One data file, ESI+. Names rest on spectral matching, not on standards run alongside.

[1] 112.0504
56.9652;73,67.0547;6,69.0339;9,69.0450;34 "C3H5N2+ loss of HNCO",70.0290;54 "C3H4NO+ loss of CH2N2",70.0655;11,70.9422;5,77.0130;22 "C4HN2+ loss of H2O + NH3",79.0180;29,83.0605;9,84.0443;6,86.0182;10,88.0231;22,89.0018;8,94.0401;11 "C4H4N3+ loss of H2O",95.0239;105 "C4H3N2O+ loss of NH3",95.0603;32,96.0080;28,97.0095;5,98.0071;6,112.0505;999 "C4H6N3O+ precursor"
-> Likely formula C4H5N3O ([M+H]+, ion C4H6N3O+). Estimated probability 0.96. tR 21 s.
Candidates for C4H5N3O [M+H]+, with the chance of each: Isocytosine, Nc1nc(=O)cc[nH]1 0.10; Cytosine, N=c1ccnc(O)[nH]1 0.09; something else 0.81

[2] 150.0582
56.0499;903 "C3H6N+ loss of C2H6O2S",61.0110;341 "C2H5S+ loss of C3H7NO2",62.9821;43,74.0238;49 "C2H4NO2+ loss of C3H8S",74.0602;70 "C3H8NO+ loss of C2H4OS",84.0445;26 "C4H6NO+ loss of CH6OS",85.0285;22 "C4H5O2+ loss of CH7NS",87.0263;101 "C4H7S+ loss of CH5NO2",102.0549;279 "C4H8NO2+ loss of CH4S",104.0528;999 "C4H10NS+ loss of CH2O2",105.0565;24,133.0317;686 "C5H9O2S+ loss of NH3",134.0350;25,150.0583;93 "C5H12NO2S+ precursor"
-> [M+H]+, C5H11NO2S, CSCCC(N)C(=O)O, Methionine [level 2]. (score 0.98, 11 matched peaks). tR 21 s.

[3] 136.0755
87.0998;30,91.0542;999 "C7H7+ loss of CH3NO",92.0576;38,107.0491;29,109.0649;23,118.0650;42 "C8H8N+ loss of H2O",119.0491;570 "C8H7O+ loss of NH3",120.0525;31,136.0757;677 "C8H10NO+ precursor"
-> The ion is C8H10NO+. Estimated probability 1.00. tR 22 s.

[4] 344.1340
85.0285;170 "C4H5O2+",97.0284;123 "C5H5O2+",107.0489;101 "C7H7O+",119.0490;154 "C8H7O+",123.0439;238 "C7H7O2+",127.0388;101 "C6H7O3+",136.0756;600 "C8H10NO+",147.0441;217 "C9H7O2+",148.0756;194 "C9H10NO+",149.0187;92,160.0758;75 "C10H10NO+",164.9203;164,165.0546;999 "C9H9O3+",176.0656;235,178.0863;281 "C10H12NO2+",182.0811;852 "C9H12NO3+",213.0527;77,224.0917;313 "C11H14NO4+",226.0449;131,280.1174;318 "C14H18NO5+ loss of CH2O2 + H2O",308.1121;457 "C15H18NO6+ loss of 2 H2O",326.1230;453 "C15H20NO7+ loss of H2O"
-> Likely formula C15H21NO8 ([M+H]+, ion C15H22NO8+). Class: Carboxylic acids and derivatives. Estimated probability 0.98. tR 22 s.
Candidates for C15H21NO8 [M+H]+, with the chance of each: O=C(O)C(Cc1ccc(O)cc1)NC1OC(CO)C(O)C(O)C1O 0.30; O=CC(NC(Cc1ccc(O)cc1)C(=O)O)C(O)C(O)C(O)CO (in silico) 0.05; N-(1-deoxy-fructopyranos-1-yl)-tyrosine betaine, O=C(O)C(Cc1ccc(O)cc1)NCC1(O)OCC(O)C(O)C1O 0.05; O=C(O)C(Cc1ccc(O)cc1)NC1(CO)OC(CO)C(O)C1O 0.03; something else 0.57

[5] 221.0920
85.0285;125 "C4H5O2+",86.0966;41,99.0438;32,130.0651;366 "C9H8N+ loss of C2H5NO3",132.0444;158 "C8H6NO+ loss of C3H7NO2",133.0075;30,145.0495;397,151.0180;78,157.0760;471 "C10H9N2+ loss of CH2O2 + H2O",158.0601;600 "C10H8NO+ loss of CH5NO2",159.0645;34,161.9609;32,175.0866;999 "C10H11N2O+ loss of CH2O2",176.0904;43,179.0220;50,184.9793;47,193.0288;30,203.0079;29,203.0814;406 "C11H11N2O2+ loss of H2O",204.0654;47 "C11H10NO3+ loss of NH3",205.0529;82,221.0921;114 "C11H13N2O3+ precursor"
-> Likely formula C11H12N2O3 ([M+H]+, ion C11H13N2O3+). Estimated probability 0.98. tR 24 s.
Candidates for C11H12N2O3 [M+H]+, with the chance of each: Oxindolylalanine, NC(CC1C(=O)Nc2ccccc21)C(=O)O 0.33; O=C(O)C1CC2(O)c3ccccc3NC2N1 0.12; O=CC1CC2(O)c3ccccc3NC2(O)N1 0.05; something else 0.50
